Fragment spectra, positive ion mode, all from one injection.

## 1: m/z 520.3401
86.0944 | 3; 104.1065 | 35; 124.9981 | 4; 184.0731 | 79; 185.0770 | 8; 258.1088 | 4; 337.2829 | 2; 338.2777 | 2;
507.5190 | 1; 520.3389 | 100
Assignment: Fragments are those of a lysophosphatidylcholine. Mass fits LPC 18:2, C26H50NO7P, as [M+H]+. tR 4.1 min.
Peak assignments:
  104.1065 C5H14NO+
  184.0731 C5H15NO4P+
  258.1088 C8H21NO6P+
  520.3389 C26H51NO7P+ (precursor)

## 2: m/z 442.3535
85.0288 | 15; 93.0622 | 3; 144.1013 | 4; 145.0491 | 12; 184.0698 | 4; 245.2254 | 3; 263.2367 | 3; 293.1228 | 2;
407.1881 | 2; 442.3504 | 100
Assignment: [M+H]+ of CAR 18:1;O, C25H47NO5 (rule-based lipid annotation). tR 4.1 min.
Peak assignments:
  85.0288 C4H5O2+
  144.1013 C7H14NO2+
  145.0491 C6H9O4+
  263.2367 C18H31O+
  442.3504 C25H48NO5+ (precursor)

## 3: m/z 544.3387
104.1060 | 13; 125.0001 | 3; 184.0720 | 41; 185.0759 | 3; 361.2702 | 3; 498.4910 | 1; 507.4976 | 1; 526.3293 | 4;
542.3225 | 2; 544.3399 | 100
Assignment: LPC 20:4, C28H50NO7P, [M+H]+; lysophosphatidylcholine by its class-specific fragments. tR 4.1 min.
Peak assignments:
  104.1060 C5H14NO+
  125.0001 C2H6O4P+
  184.0720 C5H15NO4P+
  361.2702 C23H37O3+
  526.3293 C28H49NO6P+ (loss of H2O)
  544.3399 C28H51NO7P+ (precursor)

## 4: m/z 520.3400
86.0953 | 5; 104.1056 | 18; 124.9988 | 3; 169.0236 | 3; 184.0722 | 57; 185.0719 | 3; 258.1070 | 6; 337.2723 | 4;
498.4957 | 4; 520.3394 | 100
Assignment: lysophosphatidylcholine; LPC 18:2; C26H50NO7P; [M+H]+. tR 4.1 min.
Peak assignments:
  86.0953 C5H12N+
  104.1056 C5H14NO+
  124.9988 C2H6O4P+
  184.0722 C5H15NO4P+
  337.2723 C21H37O3+
  520.3394 C26H51NO7P+ (precursor)

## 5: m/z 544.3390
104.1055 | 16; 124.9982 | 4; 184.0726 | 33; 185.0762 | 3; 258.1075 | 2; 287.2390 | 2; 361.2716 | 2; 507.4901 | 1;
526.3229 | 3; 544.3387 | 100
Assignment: LPC 20:4, C28H50NO7P, [M+H]+; lysophosphatidylcholine by its class-specific fragments. tR 4.1 min.
Peak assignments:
  124.9982 C2H6O4P+
  184.0726 C5H15NO4P+
  258.1075 C8H21NO6P+
  361.2716 C23H37O3+
  544.3387 C28H51NO7P+ (precursor)

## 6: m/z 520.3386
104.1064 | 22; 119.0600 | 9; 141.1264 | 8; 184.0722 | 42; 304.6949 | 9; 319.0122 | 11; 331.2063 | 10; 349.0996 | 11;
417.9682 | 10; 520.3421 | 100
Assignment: LPC 18:2, C26H50NO7P, [M+H]+; lysophosphatidylcholine by its class-specific fragments. The chain is known only by its carbons and double bonds. tR 4.1 min.
Peak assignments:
  104.1064 C5H14NO+
  141.1264 C9H17O+
  184.0722 C5H15NO4P+
  520.3421 C26H51NO7P+ (precursor)

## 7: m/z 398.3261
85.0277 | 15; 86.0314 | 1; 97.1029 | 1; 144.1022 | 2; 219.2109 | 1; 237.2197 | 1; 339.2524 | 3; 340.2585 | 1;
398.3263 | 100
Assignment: Lipid: CAR 16:1 (C23H43NO4, [M+H]+). tR 4.1 min.
Peak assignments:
  85.0277 C4H5O2+
  144.1022 C7H14NO2+
  219.2109 C16H27+
  237.2197 C16H29O+
  339.2524 C20H35O4+ (loss of C3H9N)
  398.3263 C23H44NO4+ (precursor)

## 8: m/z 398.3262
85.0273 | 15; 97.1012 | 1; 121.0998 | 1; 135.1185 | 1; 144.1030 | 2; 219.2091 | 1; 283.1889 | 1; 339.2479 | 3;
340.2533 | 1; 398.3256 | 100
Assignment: Likely formula C23H44NO4 ([M]+, ion C23H44NO4+). (p = 0.99). tR 4.2 min.
Peak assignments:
  85.0273 C4H5O2+
  219.2091 C16H27+
  398.3256 C23H44NO4+ (precursor)

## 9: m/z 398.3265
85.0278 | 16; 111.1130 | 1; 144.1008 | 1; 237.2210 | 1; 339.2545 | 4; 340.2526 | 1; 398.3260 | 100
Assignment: [M+H]+ of CAR 16:1, C23H43NO4 (rule-based lipid annotation). tR 4.2 min.
Peak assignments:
  85.0278 C4H5O2+
  144.1008 C7H14NO2+
  237.2210 C16H29O+
  398.3260 C23H44NO4+ (precursor)

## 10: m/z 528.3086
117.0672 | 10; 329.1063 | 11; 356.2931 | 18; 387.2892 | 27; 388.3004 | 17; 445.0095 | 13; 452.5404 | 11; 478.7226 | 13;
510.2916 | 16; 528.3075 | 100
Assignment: Fragments are those of a lysophosphatidylethanolamine. Mass fits LPE 22:5, C27H46NO7P, as [M+H]+. tR 4.3 min.
Peak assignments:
  356.2931 C24H38NO+
  387.2892 C25H39O3+
  528.3075 C27H47NO7P+ (precursor)

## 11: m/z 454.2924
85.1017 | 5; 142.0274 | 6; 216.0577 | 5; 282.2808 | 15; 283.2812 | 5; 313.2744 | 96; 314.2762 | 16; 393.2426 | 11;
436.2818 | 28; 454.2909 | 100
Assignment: Level 3: LPE 16:0 | C21H44NO7P | [M+H]+. tR 4.3 min.
Peak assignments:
  85.1017 C6H13+
  436.2818 C21H43NO6P+ (loss of H2O)
  454.2909 C21H45NO7P+ (precursor)

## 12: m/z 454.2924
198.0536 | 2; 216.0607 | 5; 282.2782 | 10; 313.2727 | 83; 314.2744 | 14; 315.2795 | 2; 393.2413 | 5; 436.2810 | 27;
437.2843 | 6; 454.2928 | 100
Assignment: Level 3: LPE 16:0 | C21H44NO7P | [M+H]+. tR 4.3 min.
Peak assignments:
  282.2782 C18H36NO+
  313.2727 C19H37O3+
  436.2810 C21H43NO6P+ (loss of H2O)
  454.2928 C21H45NO7P+ (precursor)

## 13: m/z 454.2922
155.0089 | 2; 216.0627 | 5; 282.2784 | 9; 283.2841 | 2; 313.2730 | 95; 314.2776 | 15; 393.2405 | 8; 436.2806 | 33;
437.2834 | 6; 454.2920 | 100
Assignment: [M+H]+ of LPE 16:0, C21H44NO7P (rule-based lipid annotation). Branching and the place of the chain on the backbone are not determined. tR 4.3 min.
Peak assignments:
  216.0627 C5H15NO6P+
  282.2784 C18H36NO+
  313.2730 C19H37O3+
  393.2405 C19H38O6P+ (loss of C2H7NO)
  436.2806 C21H43NO6P+ (loss of H2O)
  454.2920 C21H45NO7P+ (precursor)

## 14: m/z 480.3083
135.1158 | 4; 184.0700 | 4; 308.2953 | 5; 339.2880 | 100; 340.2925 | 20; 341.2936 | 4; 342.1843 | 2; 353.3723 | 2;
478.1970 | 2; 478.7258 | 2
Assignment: Lipid: LPE 18:1 (C23H46NO7P, [M+H]+). tR 4.4 min.
Peak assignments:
  135.1158 C10H15+
  339.2880 C21H39O3+

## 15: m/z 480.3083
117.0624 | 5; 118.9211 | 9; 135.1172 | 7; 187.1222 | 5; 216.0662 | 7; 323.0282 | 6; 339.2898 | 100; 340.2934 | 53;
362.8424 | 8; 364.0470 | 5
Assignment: Fragments are those of a lysophosphatidylethanolamine. Mass fits LPE 18:1, C23H46NO7P, as [M+H]+. tR 4.4 min.
Peak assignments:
  135.1172 C10H15+
  339.2898 C21H39O3+

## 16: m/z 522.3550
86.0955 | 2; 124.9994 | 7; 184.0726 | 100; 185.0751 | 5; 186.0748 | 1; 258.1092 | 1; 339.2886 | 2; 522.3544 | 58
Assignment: The ion is C26H53NO7P+. (p = 1.00). tR 4.4 min.
Peak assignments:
  124.9994 C2H6O4P+
  184.0726 C5H15NO4P+
  522.3544 C26H53NO7P+ (precursor)

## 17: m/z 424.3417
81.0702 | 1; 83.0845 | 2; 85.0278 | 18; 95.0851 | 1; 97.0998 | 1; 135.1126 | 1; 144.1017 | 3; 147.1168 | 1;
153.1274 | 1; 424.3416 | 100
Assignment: The ion is C25H46NO4+. (p = 1.00). tR 4.4 min.
Peak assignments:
  83.0845 C6H11+
  85.0278 C4H5O2+
  95.0851 C7H11+
  97.0998 C7H13+
  144.1017 C7H14NO2+
  147.1168 C11H15+
  153.1274 C10H17O+
  424.3416 C25H46NO4+ (precursor)

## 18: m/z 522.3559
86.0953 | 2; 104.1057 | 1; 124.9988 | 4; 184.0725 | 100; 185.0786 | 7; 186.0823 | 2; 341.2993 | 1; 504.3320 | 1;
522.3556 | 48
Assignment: The ion is C26H53NO7P+. (p = 1.00). tR 4.5 min.
Peak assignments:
  184.0725 C5H15NO4P+
  522.3556 C26H53NO7P+ (precursor)

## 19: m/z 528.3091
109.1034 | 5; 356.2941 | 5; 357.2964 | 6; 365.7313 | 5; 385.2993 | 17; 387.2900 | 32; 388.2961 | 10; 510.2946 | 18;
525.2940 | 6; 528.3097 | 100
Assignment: LPE 22:5, C27H46NO7P, [M+H]+; lysophosphatidylethanolamine by its class-specific fragments. tR 4.5 min.
Peak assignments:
  356.2941 C24H38NO+
  357.2964 C21H41O4+
  387.2900 C25H39O3+
  510.2946 C27H45NO6P+ (loss of H2O)
  528.3097 C27H47NO7P+ (precursor)

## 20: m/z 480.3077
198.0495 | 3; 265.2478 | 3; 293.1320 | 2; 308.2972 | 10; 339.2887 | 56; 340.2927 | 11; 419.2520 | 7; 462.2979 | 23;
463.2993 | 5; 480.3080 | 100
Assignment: Lipid: LPE 18:1 (C23H46NO7P, [M+H]+). tR 4.5 min.
Peak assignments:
  339.2887 C21H39O3+
  419.2520 C21H40O6P+ (loss of C2H7NO)
  462.2979 C23H45NO6P+ (loss of H2O)
  480.3080 C23H47NO7P+ (precursor)

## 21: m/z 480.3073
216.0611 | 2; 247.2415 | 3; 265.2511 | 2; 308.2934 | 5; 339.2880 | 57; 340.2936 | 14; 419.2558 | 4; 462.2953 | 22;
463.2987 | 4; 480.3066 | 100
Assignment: lysophosphatidylethanolamine; LPE 18:1; C23H46NO7P; [M+H]+. The chain is known only by its carbons and double bonds. tR 4.5 min.
Peak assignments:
  247.2415 C18H31+
  308.2934 C20H38NO+
  339.2880 C21H39O3+
  419.2558 C21H40O6P+ (loss of C2H7NO)
  462.2953 C23H45NO6P+ (loss of H2O)
  480.3066 C23H47NO7P+ (precursor)

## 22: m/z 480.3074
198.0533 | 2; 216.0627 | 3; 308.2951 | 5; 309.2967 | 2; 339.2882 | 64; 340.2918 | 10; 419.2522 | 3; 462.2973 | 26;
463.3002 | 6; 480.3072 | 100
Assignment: Level 3: LPE 18:1 | C23H46NO7P | [M+H]+. tR 4.5 min.
Peak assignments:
  216.0627 C5H15NO6P+
  308.2951 C20H38NO+
  339.2882 C21H39O3+
  419.2522 C21H40O6P+ (loss of C2H7NO)
  462.2973 C23H45NO6P+ (loss of H2O)
  480.3072 C23H47NO7P+ (precursor)

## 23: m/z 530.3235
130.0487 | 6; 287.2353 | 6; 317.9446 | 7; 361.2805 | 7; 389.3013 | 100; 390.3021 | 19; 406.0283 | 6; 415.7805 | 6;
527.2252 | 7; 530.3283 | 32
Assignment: Level 3: LPE 22:4 | C27H48NO7P | [M+H]+. The chain is known only by its carbons and double bonds. tR 4.6 min.
Peak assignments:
  130.0487 C5H8NO3+
  287.2353 C20H31O+
  389.3013 C25H41O3+

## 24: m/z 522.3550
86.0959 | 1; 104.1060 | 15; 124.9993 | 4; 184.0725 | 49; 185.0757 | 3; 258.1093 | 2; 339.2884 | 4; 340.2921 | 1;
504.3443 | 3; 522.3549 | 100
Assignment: Fragments are those of a lysophosphatidylcholine. Mass fits LPC 18:1, C26H52NO7P, as [M+H]+. tR 4.6 min.
Peak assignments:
  104.1060 C5H14NO+
  124.9993 C2H6O4P+
  184.0725 C5H15NO4P+
  339.2884 C21H39O3+
  504.3443 C26H51NO6P+ (loss of H2O)
  522.3549 C26H53NO7P+ (precursor)

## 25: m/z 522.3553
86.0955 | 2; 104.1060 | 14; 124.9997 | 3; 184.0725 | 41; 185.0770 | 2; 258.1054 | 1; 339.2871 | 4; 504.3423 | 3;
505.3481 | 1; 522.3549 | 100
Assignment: Level 3: LPC 18:1 | C26H52NO7P | [M+H]+. tR 4.6 min.
Peak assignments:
  104.1060 C5H14NO+
  124.9997 C2H6O4P+
  184.0725 C5H15NO4P+
  339.2871 C21H39O3+
  504.3423 C26H51NO6P+ (loss of H2O)
  522.3549 C26H53NO7P+ (precursor)

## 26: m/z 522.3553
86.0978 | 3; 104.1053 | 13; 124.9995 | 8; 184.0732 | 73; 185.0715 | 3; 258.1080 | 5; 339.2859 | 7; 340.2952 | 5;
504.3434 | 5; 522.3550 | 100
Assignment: Level 3: LPC 18:1 | C26H52NO7P | [M+H]+. tR 4.7 min.
Peak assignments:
  124.9995 C2H6O4P+
  184.0732 C5H15NO4P+
  258.1080 C8H21NO6P+
  339.2859 C21H39O3+
  504.3434 C26H51NO6P+ (loss of H2O)
  522.3550 C26H53NO7P+ (precursor)

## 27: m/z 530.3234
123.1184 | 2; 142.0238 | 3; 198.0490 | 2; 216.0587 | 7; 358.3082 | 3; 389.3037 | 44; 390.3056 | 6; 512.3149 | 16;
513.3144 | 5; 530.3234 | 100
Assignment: LPE 22:4, C27H48NO7P, [M+H]+; lysophosphatidylethanolamine by its class-specific fragments. tR 4.7 min.
Peak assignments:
  358.3082 C24H40NO+
  389.3037 C25H41O3+
  530.3234 C27H49NO7P+ (precursor)

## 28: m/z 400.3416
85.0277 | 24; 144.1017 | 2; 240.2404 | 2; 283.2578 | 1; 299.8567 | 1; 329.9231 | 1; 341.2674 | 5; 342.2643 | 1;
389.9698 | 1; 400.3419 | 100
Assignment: Level 3: CAR 16:0 | C23H45NO4 | [M+H]+. tR 4.8 min.
Peak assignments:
  85.0277 C4H5O2+
  144.1017 C7H14NO2+
  341.2674 C20H37O4+ (loss of C3H9N)
  342.2643 C19H36NO4+ (loss of C4H10)
  400.3419 C23H46NO4+ (precursor)

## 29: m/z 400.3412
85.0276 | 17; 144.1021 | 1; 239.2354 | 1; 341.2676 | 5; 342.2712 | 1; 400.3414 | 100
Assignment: Level 3: CAR 16:0 | C23H45NO4 | [M+H]+. tR 4.8 min.
Peak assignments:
  85.0276 C4H5O2+
  144.1021 C7H14NO2+
  239.2354 C16H31O+
  341.2676 C20H37O4+ (loss of C3H9N)
  400.3414 C23H46NO4+ (precursor)

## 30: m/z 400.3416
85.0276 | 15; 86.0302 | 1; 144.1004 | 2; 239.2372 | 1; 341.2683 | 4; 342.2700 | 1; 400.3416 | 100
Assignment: Fragments are those of a acylcarnitine. Mass fits CAR 16:0, C23H45NO4, as [M+H]+. tR 4.8 min.
Peak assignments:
  85.0276 C4H5O2+
  144.1004 C7H14NO2+
  239.2372 C16H31O+
  341.2683 C20H37O4+ (loss of C3H9N)
  400.3416 C23H46NO4+ (precursor)

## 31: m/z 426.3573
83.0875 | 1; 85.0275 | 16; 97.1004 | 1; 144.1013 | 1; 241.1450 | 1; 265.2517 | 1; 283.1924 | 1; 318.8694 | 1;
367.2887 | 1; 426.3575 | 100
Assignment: The ion is C25H48NO4+. (p = 0.99). tR 5.0 min.
Peak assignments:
  85.0275 C4H5O2+
  97.1004 C7H13+
  144.1013 C7H14NO2+
  265.2517 C18H33O+
  426.3575 C25H48NO4+ (precursor)

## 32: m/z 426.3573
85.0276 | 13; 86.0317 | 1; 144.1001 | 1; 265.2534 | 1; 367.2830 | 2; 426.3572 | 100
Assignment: Level 3: CAR 18:1 | C25H47NO4 | [M+H]+. tR 5.0 min.
Peak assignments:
  85.0276 C4H5O2+
  367.2830 C22H39O4+ (loss of C3H9N)
  426.3572 C25H48NO4+ (precursor)

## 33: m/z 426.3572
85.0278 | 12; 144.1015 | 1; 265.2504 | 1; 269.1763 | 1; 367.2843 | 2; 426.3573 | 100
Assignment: Level 3: CAR 18:1 | C25H47NO4 | [M+H]+. tR 5.1 min.
Peak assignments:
  85.0278 C4H5O2+
  144.1015 C7H14NO2+
  265.2504 C18H33O+
  367.2843 C22H39O4+ (loss of C3H9N)
  426.3573 C25H48NO4+ (precursor)

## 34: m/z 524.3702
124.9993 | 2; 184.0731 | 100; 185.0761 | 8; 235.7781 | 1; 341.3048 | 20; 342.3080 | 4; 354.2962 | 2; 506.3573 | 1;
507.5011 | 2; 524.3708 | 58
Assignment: The ion is C26H55NO7P+. (p = 1.00). tR 5.1 min.
Peak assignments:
  184.0731 C5H15NO4P+
  341.3048 C21H41O3+
  524.3708 C26H55NO7P+ (precursor)

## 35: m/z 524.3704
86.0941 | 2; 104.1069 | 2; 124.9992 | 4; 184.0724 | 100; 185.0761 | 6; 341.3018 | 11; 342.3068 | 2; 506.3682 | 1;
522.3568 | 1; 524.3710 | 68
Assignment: The ion is C26H55NO7P+. Likely class: Glycerophospholipids. (p = 1.00). tR 5.1 min.
Peak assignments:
  124.9992 C2H6O4P+
  184.0724 C5H15NO4P+
  341.3018 C21H41O3+
  524.3710 C26H55NO7P+ (precursor)

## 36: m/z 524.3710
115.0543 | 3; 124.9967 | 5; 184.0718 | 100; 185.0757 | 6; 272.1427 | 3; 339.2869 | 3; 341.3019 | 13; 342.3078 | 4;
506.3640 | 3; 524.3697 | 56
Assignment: The ion is C26H55NO7P+. (p = 1.00). tR 5.2 min.
Peak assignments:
  184.0718 C5H15NO4P+
  341.3019 C21H41O3+
  524.3697 C26H55NO7P+ (precursor)

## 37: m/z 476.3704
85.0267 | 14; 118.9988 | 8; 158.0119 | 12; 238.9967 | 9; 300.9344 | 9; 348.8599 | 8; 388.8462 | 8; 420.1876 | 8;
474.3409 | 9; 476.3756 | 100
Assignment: Not annotated. tR 5.3 min.

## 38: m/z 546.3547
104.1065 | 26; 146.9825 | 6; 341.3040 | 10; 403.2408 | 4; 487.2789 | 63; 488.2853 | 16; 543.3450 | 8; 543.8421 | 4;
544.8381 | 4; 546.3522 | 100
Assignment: Tentative: LPC 18:0 (C26H54NO7P, [M+Na]+). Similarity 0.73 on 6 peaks. tR 5.3 min.
Peak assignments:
  104.1065 C5H14NO+
  146.9825 C4H4O4P+
  341.3040 C21H41O3+
  487.2789 C23H45NaO7P+ (loss of C3H9N)
  546.3522 C26H54NNaO7P+ (precursor)

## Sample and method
Sample origin: Mus musculus
MS platform: maXis
Health: autism spectrum disorder model
Title: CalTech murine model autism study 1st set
